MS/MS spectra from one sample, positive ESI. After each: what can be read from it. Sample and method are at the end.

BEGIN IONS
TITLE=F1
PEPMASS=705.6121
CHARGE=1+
69.0698 6 C5H9+
70.0649 89 C4H8N+
71.0677 5
90.9762 15
95.0857 6 C7H11+
109.1012 5 C8H13+
115.0866 83 C5H11N2O+
116.0708 20 C5H10NO2+
116.0899 6
226.9514 23
291.2684 10 C20H35O+
387.3370 6 C25H43N2O+
397.3420 6 C23H45N2O3+
405.3473 57 C25H45N2O2+
406.3507 20
423.3581 53 C25H47N2O3+
424.3607 13
687.5984 7
705.6129 100 C43H81N2O5+ precursor
END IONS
C43H81N2O5+; most likely C43H80N2O5 as [M+H]+. No structure assigned. RT 1233 s.
Ranked candidates for C43H80N2O5 [M+H]+: CCCCCCCCC=CCCCCCCCC(=O)OC(CCCCCCCC=CCCCCCCCC)CC(=O)NC(CCCN)C(=O)O (in silico) 0.16 | none of these 0.84

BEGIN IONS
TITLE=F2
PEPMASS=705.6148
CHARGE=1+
70.0649 91 C4H8N+
81.0696 7 C6H9+
90.9767 8
95.0854 7 C7H11+
97.0760 7 C5H9N2+
113.0710 5 C5H9N2O+
115.0864 72 C5H11N2O+
116.0703 19 C5H10NO2+
116.0891 5
226.9515 27
291.2679 10 C20H35O+
362.9254 5
387.3370 7 C25H43N2O+
397.3416 7 C23H45N2O3+
405.3474 66 C25H45N2O2+
406.3345 9
406.3524 14
423.3582 55 C25H47N2O3+
424.3624 15
441.3670 10 C25H49N2O4+
687.6025 9 C43H79N2O4+ (H2O lost)
688.6074 6
705.6140 100 C43H81N2O5+ precursor
END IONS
C43H81N2O5+; most likely C43H80N2O5 as [M+H]+. No structure assigned. Class: Carboxylic acids and derivatives. RT 1236 s.
Ranked candidates for C43H80N2O5 [M+H]+: CCCCCCCCC=CCCCCCCCC(=O)OC(CCCCCCCC=CCCCCCCCC)CC(=O)NC(CCCN)C(=O)O (in silico) 0.16 | none of these 0.84

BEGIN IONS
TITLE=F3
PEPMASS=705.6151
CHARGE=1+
69.0690 5 C5H9+
70.0651 100 C4H8N+
71.0689 5
81.0701 6 C6H9+
90.9771 6
95.0857 6 C7H11+
97.0760 8 C5H9N2+
115.0866 73 C5H11N2O+
116.0705 11 C5H10NO2+
116.0900 6
226.9521 22
291.2681 9 C20H35O+
387.3370 8 C25H43N2O+
397.3429 4 C23H45N2O3+
405.3482 66 C25H45N2O2+
406.3318 12 C25H44NO3+
406.3515 16
423.3590 46 C25H47N2O3+
424.3633 13
441.3694 7 C25H49N2O4+
687.6072 8 C43H79N2O4+ (H2O lost)
688.6058 6
705.6138 88 C43H81N2O5+ precursor
END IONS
C43H81N2O5+; most likely C43H80N2O5 as [M+H]+. No structure assigned. Class: Carboxylic acids and derivatives. RT 1238 s.
Ranked candidates for C43H80N2O5 [M+H]+: CCCCCCCCC=CCCCCCCCC(=O)OC(CCCCCCCC=CCCCCCCCC)CC(=O)NC(CCCN)C(=O)O (in silico) 0.16 | none of these 0.84

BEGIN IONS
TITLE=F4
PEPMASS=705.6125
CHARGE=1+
67.0543 5 C5H7+
69.0698 5 C5H9+
70.0650 100 C4H8N+
71.0687 6
81.0696 6 C6H9+
83.0856 4 C6H11+
90.9768 9
93.0703 4 C7H9+
95.0859 7 C7H11+
97.0767 5 C5H9N2+
115.0869 87 C5H11N2O+
116.0708 26 C5H10NO2+
133.0984 5
141.0662 5 C6H9N2O2+
159.0769 5 C6H11N2O3+
226.9516 22
291.2688 11 C20H35O+
387.3392 7 C25H43N2O+
397.3415 7 C23H45N2O3+
405.3484 66 C25H45N2O2+
406.3510 19
423.3589 49 C25H47N2O3+
424.3618 14
441.3708 9 C25H49N2O4+
442.3722 4
687.6028 8 C43H79N2O4+ (H2O lost)
688.6084 5
705.6137 92 C43H81N2O5+ precursor
END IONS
C43H81N2O5+; most likely C43H80N2O5 as [M+H]+. No structure assigned. Class: Carboxylic acids and derivatives. RT 1239 s.
Ranked candidates for C43H80N2O5 [M+H]+: CCCCCCCCC=CCCCCCCCC(=O)OC(CCCCCCCC=CCCCCCCCC)CC(=O)NC(CCCN)C(=O)O (in silico) 0.16 | none of these 0.84

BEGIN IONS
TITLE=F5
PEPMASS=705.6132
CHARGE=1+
67.0544 3
69.0699 5 C5H9+
70.0651 100 C4H8N+
71.0687 5
81.0704 8 C6H9+
90.9764 5
93.0695 4 C7H9+
95.0855 8 C7H11+
97.0757 5 C5H9N2+
109.1014 4 C8H13+
115.0866 77 C5H11N2O+
116.0704 13 C5H10NO2+
116.0895 4
141.0659 4 C6H9N2O2+
226.9515 14
291.2684 9 C20H35O+
362.9271 4
387.3369 9 C25H43N2O+
397.3418 6 C23H45N2O3+
405.3479 66 C25H45N2O2+
406.3509 20
423.3586 47 C25H47N2O3+
424.3613 12
441.3687 6 C25H49N2O4+
687.6019 7 C43H79N2O4+ (H2O lost)
688.6064 5
705.6141 86 C43H81N2O5+ precursor
END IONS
C43H81N2O5+; most likely C43H80N2O5 as [M+H]+. No structure assigned. RT 1241 s.
Ranked candidates for C43H80N2O5 [M+H]+: CCCCCCCCC=CCCCCCCCC(=O)OC(CCCCCCCC=CCCCCCCCC)CC(=O)NC(CCCN)C(=O)O (in silico) 0.16 | none of these 0.84

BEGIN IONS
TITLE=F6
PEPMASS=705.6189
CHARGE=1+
69.0703 3
70.0651 100 C4H8N+
71.0680 3
81.0699 4 C6H9+
90.9772 6
93.0705 3
95.0855 5 C7H11+
97.0758 3
109.1006 3
115.0865 73 C5H11N2O+
116.0705 15 C5H10NO2+
116.0904 5
226.9515 8
291.2682 7 C20H35O+
387.3373 5 C25H43N2O+
397.3427 5 C23H45N2O3+
405.3481 56 C25H45N2O2+
406.3512 15
423.3581 42 C25H47N2O3+
424.3620 13
441.3692 8 C25H49N2O4+
687.6035 8 C43H79N2O4+ (H2O lost)
688.6075 5
705.6138 78 C43H81N2O5+ precursor
END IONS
C43H81N2O5+; most likely C43H80N2O5 as [M+H]+. No structure assigned. Class: Carboxylic acids and derivatives. RT 1242 s.
Ranked candidates for C43H80N2O5 [M+H]+: CCCCCCCCC=CCCCCCCCC(=O)OC(CCCCCCCC=CCCCCCCCC)CC(=O)NC(CCCN)C(=O)O (in silico) 0.16 | none of these 0.84

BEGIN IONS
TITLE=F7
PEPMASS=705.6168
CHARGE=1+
67.0541 6 C5H7+
69.0697 6 C5H9+
70.0650 100 C4H8N+
71.0687 4
81.0697 6 C6H9+
95.0858 6 C7H11+
97.0757 6 C5H9N2+
115.0868 83 C5H11N2O+
116.0707 15 C5H10NO2+
141.0658 3
158.9646 3
226.9515 8
291.2680 10 C20H35O+
387.3371 6 C25H43N2O+
397.3429 6 C23H45N2O3+
405.3480 63 C25H45N2O2+
406.3348 10
406.3507 19
423.3578 45 C25H47N2O3+
424.3612 12
441.3677 7 C25H49N2O4+
687.6032 8 C43H79N2O4+ (H2O lost)
688.6059 4
705.6132 83 C43H81N2O5+ precursor
END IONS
C43H81N2O5+; most likely C43H80N2O5 as [M+H]+. No structure assigned. RT 1244 s.
Ranked candidates for C43H80N2O5 [M+H]+: CCCCCCCCC=CCCCCCCCC(=O)OC(CCCCCCCC=CCCCCCCCC)CC(=O)NC(CCCN)C(=O)O (in silico) 0.16 | none of these 0.84

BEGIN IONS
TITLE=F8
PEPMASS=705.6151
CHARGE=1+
67.0542 3
69.0697 5 C5H9+
70.0651 100 C4H8N+
71.0683 5
79.0543 3
81.0698 6 C6H9+
83.0853 3
90.9768 6
95.0862 11 C7H11+
97.0766 5 C5H9N2+
98.0608 3
109.1016 3
114.0545 3
115.0869 91 C5H11N2O+
116.0704 17 C5H10NO2+
116.0895 7
133.0973 3
141.0665 6 C6H9N2O2+
226.9519 14
291.2688 9 C20H35O+
292.2716 3
387.3375 8 C25H43N2O+
397.3435 6 C23H45N2O3+
405.3483 66 C25H45N2O2+
406.3334 9 C25H44NO3+
406.3519 15
407.3355 4
423.3589 54 C25H47N2O3+
424.3630 12
441.3691 7 C25H49N2O4+
442.3737 4
687.6021 9 C43H79N2O4+ (H2O lost)
688.6038 4
705.6143 95 C43H81N2O5+ precursor
END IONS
C43H81N2O5+; most likely C43H80N2O5 as [M+H]+. No structure assigned. Class: Carboxylic acids and derivatives. RT 1245 s.
Ranked candidates for C43H80N2O5 [M+H]+: CCCCCCCCC=CCCCCCCCC(=O)OC(CCCCCCCC=CCCCCCCCC)CC(=O)NC(CCCN)C(=O)O (in silico) 0.16 | none of these 0.84

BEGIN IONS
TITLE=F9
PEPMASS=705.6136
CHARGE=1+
67.0547 4
69.0694 5 C5H9+
70.0650 100 C4H8N+
71.0684 3
79.0543 4
81.0700 6 C6H9+
87.0918 3
90.9768 5
93.0708 3
95.0858 5 C7H11+
97.0764 6 C5H9N2+
113.0716 4
115.0868 93 C5H11N2O+
116.0710 13 C5H10NO2+
116.0904 5
133.0984 3
141.0662 5 C6H9N2O2+
159.0769 3
226.9525 12
291.2686 11 C20H35O+
387.3373 6 C25H43N2O+
397.3425 7 C23H45N2O3+
405.3486 67 C25H45N2O2+
406.3502 20
407.3343 2
423.3593 49 C25H47N2O3+
424.3615 15
425.3651 3
441.3695 7 C25H49N2O4+
687.6044 8 C43H79N2O4+ (H2O lost)
688.6075 4
705.6147 92 C43H81N2O5+ precursor
END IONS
C43H81N2O5+; most likely C43H80N2O5 as [M+H]+. No structure assigned. RT 1247 s.
Ranked candidates for C43H80N2O5 [M+H]+: CCCCCCCCC=CCCCCCCCC(=O)OC(CCCCCCCC=CCCCCCCCC)CC(=O)NC(CCCN)C(=O)O (in silico) 0.16 | none of these 0.84

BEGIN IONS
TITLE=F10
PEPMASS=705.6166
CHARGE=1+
67.0543 4
69.0697 5 C5H9+
70.0651 99 C4H8N+
71.0684 4
81.0700 7 C6H9+
83.0851 3
90.9766 5
93.0702 4 C7H9+
95.0856 9 C7H11+
97.0763 5 C5H9N2+
114.0550 3
115.0869 90 C5H11N2O+
116.0709 17 C5H10NO2+
116.0897 5
141.0660 3
226.9519 8
291.2686 11 C20H35O+
292.2708 3
387.3385 7 C25H43N2O+
397.3428 6 C23H45N2O3+
405.3483 67 C25H45N2O2+
406.3345 10
406.3517 20
407.3448 3
423.3593 54 C25H47N2O3+
424.3627 14
441.3696 7 C25H49N2O4+
687.6042 9 C43H79N2O4+ (H2O lost)
688.6069 6
705.6141 100 C43H81N2O5+ precursor
END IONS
C43H81N2O5+; most likely C43H80N2O5 as [M+H]+. No structure assigned. Class: Carboxylic acids and derivatives. RT 1248 s.
Ranked candidates for C43H80N2O5 [M+H]+: CCCCCCCCC=CCCCCCCCC(=O)OC(CCCCCCCC=CCCCCCCCC)CC(=O)NC(CCCN)C(=O)O (in silico) 0.16 | none of these 0.84

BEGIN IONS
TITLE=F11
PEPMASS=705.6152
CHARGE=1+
67.0540 5 C5H7+
69.0699 4 C5H9+
70.0651 100 C4H8N+
71.0687 5
79.0543 3
81.0696 6 C6H9+
83.0854 4 C6H11+
90.9768 3
95.0859 6 C7H11+
97.0761 4 C5H9N2+
113.0711 3
114.0552 3
115.0868 91 C5H11N2O+
116.0707 15 C5H10NO2+
116.0909 5
133.0973 3
141.0662 5 C6H9N2O2+
159.0779 3
226.9518 9
291.2687 11 C20H35O+
387.3378 6 C25H43N2O+
388.3410 3
397.3437 7 C23H45N2O3+
405.3483 67 C25H45N2O2+
406.3517 21
407.3355 2
407.3558 3
423.3586 55 C25H47N2O3+
424.3615 11
425.3672 2
441.3689 6 C25H49N2O4+
687.6035 9 C43H79N2O4+ (H2O lost)
688.6055 5
705.6144 100 C43H81N2O5+ precursor
END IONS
C43H81N2O5+; most likely C43H80N2O5 as [M+H]+. No structure assigned. RT 1250 s.
Ranked candidates for C43H80N2O5 [M+H]+: CCCCCCCCC=CCCCCCCCC(=O)OC(CCCCCCCC=CCCCCCCCC)CC(=O)NC(CCCN)C(=O)O (in silico) 0.16 | none of these 0.84

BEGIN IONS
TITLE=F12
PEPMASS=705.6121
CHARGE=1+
67.0544 6 C5H7+
69.0699 5 C5H9+
70.0650 94 C4H8N+
71.0685 4
79.0538 3
81.0694 6 C6H9+
90.9763 4
95.0856 6 C7H11+
97.0760 7 C5H9N2+
98.0603 3
113.0713 3
114.0550 4
115.0867 97 C5H11N2O+
116.0707 19 C5H10NO2+
116.0900 5
133.0973 2
141.0663 3
159.0758 3
226.9518 11
291.2686 11 C20H35O+
387.3382 9 C25H43N2O+
397.3424 8 C23H45N2O3+
405.3476 69 C25H45N2O2+
406.3322 9 C25H44NO3+
406.3507 17
407.3524 4
423.3580 55 C25H47N2O3+
424.3604 15
425.3653 3
441.3691 8 C25H49N2O4+
687.6022 10 C43H79N2O4+ (H2O lost)
688.6027 5
703.4423 3
705.6130 100 C43H81N2O5+ precursor
END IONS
C43H81N2O5+; most likely C43H80N2O5 as [M+H]+. No structure assigned. Class: Carboxylic acids and derivatives. RT 1252 s.
Ranked candidates for C43H80N2O5 [M+H]+: CCCCCCCCC=CCCCCCCCC(=O)OC(CCCCCCCC=CCCCCCCCC)CC(=O)NC(CCCN)C(=O)O (in silico) 0.16 | none of these 0.84

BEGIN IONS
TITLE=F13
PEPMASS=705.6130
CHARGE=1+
67.0540 5 C5H7+
69.0698 5 C5H9+
70.0651 100 C4H8N+
71.0685 4
79.0544 3
81.0703 7 C6H9+
83.0850 3
90.9769 6
93.0700 3
95.0860 7 C7H11+
97.0759 5 C5H9N2+
114.0558 3
115.0867 90 C5H11N2O+
116.0705 16 C5H10NO2+
116.0902 5
133.0979 4
141.0658 3
159.0762 4
226.9518 9
291.2684 10 C20H35O+
292.2717 3
387.3382 7 C25H43N2O+
397.3426 6 C23H45N2O3+
405.3479 63 C25H45N2O2+
406.3349 10
406.3514 15
407.3351 3
423.3582 48 C25H47N2O3+
424.3625 13
425.3648 3
441.3690 8 C25H49N2O4+
442.3732 3
687.6022 8 C43H79N2O4+ (H2O lost)
688.6080 4
703.4355 2
705.6132 90 C43H81N2O5+ precursor
END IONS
C43H81N2O5+; most likely C43H80N2O5 as [M+H]+. No structure assigned. Class: Carboxylic acids and derivatives. RT 1253 s.
Ranked candidates for C43H80N2O5 [M+H]+: CCCCCCCCC=CCCCCCCCC(=O)OC(CCCCCCCC=CCCCCCCCC)CC(=O)NC(CCCN)C(=O)O (in silico) 0.16 | none of these 0.84

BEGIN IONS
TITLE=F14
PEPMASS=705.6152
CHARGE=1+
67.0542 3
69.0700 4
70.0650 88 C4H8N+
71.0683 5
79.0541 3
81.0700 7 C6H9+
90.9772 3
93.0698 2
95.0857 7 C7H11+
97.0760 4 C5H9N2+
109.1008 3
113.0710 4
114.0547 2
115.0868 100 C5H11N2O+
116.0710 17 C5H10NO2+
116.0902 6
133.0984 5
141.0661 4 C6H9N2O2+
158.9643 2
159.0766 4
226.9520 9
265.2527 2
291.2689 13 C20H35O+
292.2722 2
387.3367 7 C25H43N2O+
397.3439 6 C23H45N2O3+
405.3478 58 C25H45N2O2+
406.3505 19
407.3360 3
407.3543 2
423.3584 48 C25H47N2O3+
424.3618 14
441.3698 9 C25H49N2O4+
687.6017 7 C43H79N2O4+ (H2O lost)
688.6036 3
705.6136 83 C43H81N2O5+ precursor
END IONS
C43H81N2O5+; most likely C43H80N2O5 as [M+H]+. No structure assigned. Class: Carboxylic acids and derivatives. RT 1254 s.
Ranked candidates for C43H80N2O5 [M+H]+: CCCCCCCCC=CCCCCCCCC(=O)OC(CCCCCCCC=CCCCCCCCC)CC(=O)NC(CCCN)C(=O)O (in silico) 0.16 | none of these 0.84

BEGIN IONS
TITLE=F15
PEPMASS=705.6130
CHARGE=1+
67.0543 2
69.0693 3
70.0651 93 C4H8N+
71.0686 5
79.0538 2
81.0697 5 C6H9+
83.0853 4
90.9766 4
93.0696 3
95.0858 6 C7H11+
97.0762 4
109.1011 3
113.0716 3
114.0546 2
115.0868 100 C5H11N2O+
116.0708 17 C5H10NO2+
116.0902 7
121.1016 3
133.0977 4
141.0665 4
159.0771 3
226.9514 9
291.2689 11 C20H35O+
292.2726 3
387.3376 7 C25H43N2O+
388.3401 3
397.3427 7 C23H45N2O3+
405.3484 68 C25H45N2O2+
406.3499 18
407.3533 4
423.3588 50 C25H47N2O3+
424.3622 15
441.3686 9 C25H49N2O4+
687.6036 9 C43H79N2O4+ (H2O lost)
688.6067 4
705.6139 91 C43H81N2O5+ precursor
END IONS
C43H81N2O5+; most likely C43H80N2O5 as [M+H]+. No structure assigned. Class: Carboxylic acids and derivatives. RT 1256 s.
Ranked candidates for C43H80N2O5 [M+H]+: CCCCCCCCC=CCCCCCCCC(=O)OC(CCCCCCCC=CCCCCCCCC)CC(=O)NC(CCCN)C(=O)O (in silico) 0.16 | none of these 0.84

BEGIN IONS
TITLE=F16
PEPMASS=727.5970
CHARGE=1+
137.0688 27 C5H10N2NaO+
226.9513 6
613.5155 8 C38H70NaO4+
727.5955 100 C43H80N2NaO5+ precursor
END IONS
C43H80N2NaO5+; most likely C43H80N2O5 as [M+Na]+. No structure assigned. Class: Carboxylic acids and derivatives. This ion alone may not settle the call. RT 1257 s.

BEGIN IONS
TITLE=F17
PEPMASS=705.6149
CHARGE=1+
67.0543 5 C5H7+
69.0700 4
70.0650 100 C4H8N+
71.0683 4
81.0701 5 C6H9+
83.0854 2
90.9772 4
91.0545 2
95.0854 7 C7H11+
97.0763 5 C5H9N2+
109.1009 2
113.0708 2
114.0552 3
115.0868 94 C5H11N2O+
116.0709 18 C5H10NO2+
116.0903 5
133.0974 2
141.0655 6 C6H9N2O2+
157.0970 3
159.0761 3
226.9511 7
291.2693 11 C20H35O+
334.3111 2
387.3376 8 C25H43N2O+
397.3435 8 C23H45N2O3+
405.3487 70 C25H45N2O2+
406.3505 18
407.3363 4
423.3589 52 C25H47N2O3+
424.3622 14
425.3643 3
441.3698 8 C25H49N2O4+
442.3714 3
687.6029 9 C43H79N2O4+ (H2O lost)
688.6072 4
705.6141 97 C43H81N2O5+ precursor
END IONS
C43H81N2O5+; most likely C43H80N2O5 as [M+H]+. No structure assigned. Class: Carboxylic acids and derivatives. RT 1258 s.
Ranked candidates for C43H80N2O5 [M+H]+: CCCCCCCCC=CCCCCCCCC(=O)OC(CCCCCCCC=CCCCCCCCC)CC(=O)NC(CCCN)C(=O)O (in silico) 0.16 | none of these 0.84

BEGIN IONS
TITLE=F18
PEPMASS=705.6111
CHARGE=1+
67.0542 5 C5H7+
69.0700 3
70.0651 100 C4H8N+
71.0491 2
71.0685 6
81.0699 6 C6H9+
83.0853 3
95.0855 6 C7H11+
97.0760 6 C5H9N2+
98.0600 2
107.0855 2
109.1013 2
113.0709 3
115.0869 91 C5H11N2O+
116.0707 17 C5H10NO2+
116.0901 5
133.0976 4
141.0665 5 C6H9N2O2+
159.0772 4 C6H11N2O3+
226.9520 9
265.2539 3
291.2686 11 C20H35O+
387.3382 6 C25H43N2O+
397.3430 8 C23H45N2O3+
405.3482 67 C25H45N2O2+
406.3513 18
407.3358 4
423.3584 51 C25H47N2O3+
424.3616 14
425.3636 2
441.3687 7 C25H49N2O4+
687.6043 8 C43H79N2O4+ (H2O lost)
688.6049 3
705.6136 91 C43H81N2O5+ precursor
END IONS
C43H81N2O5+; most likely C43H80N2O5 as [M+H]+. No structure assigned. Class: Carboxylic acids and derivatives. RT 1259 s.
Ranked candidates for C43H80N2O5 [M+H]+: CCCCCCCCC=CCCCCCCCC(=O)OC(CCCCCCCC=CCCCCCCCC)CC(=O)NC(CCCN)C(=O)O (in silico) 0.16 | none of these 0.84

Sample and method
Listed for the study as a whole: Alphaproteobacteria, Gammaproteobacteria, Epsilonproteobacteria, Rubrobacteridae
MS platform: maXis
Extract: acetone extract of biomass
Method: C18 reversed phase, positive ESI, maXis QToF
Material: bacterial cells
Dataset: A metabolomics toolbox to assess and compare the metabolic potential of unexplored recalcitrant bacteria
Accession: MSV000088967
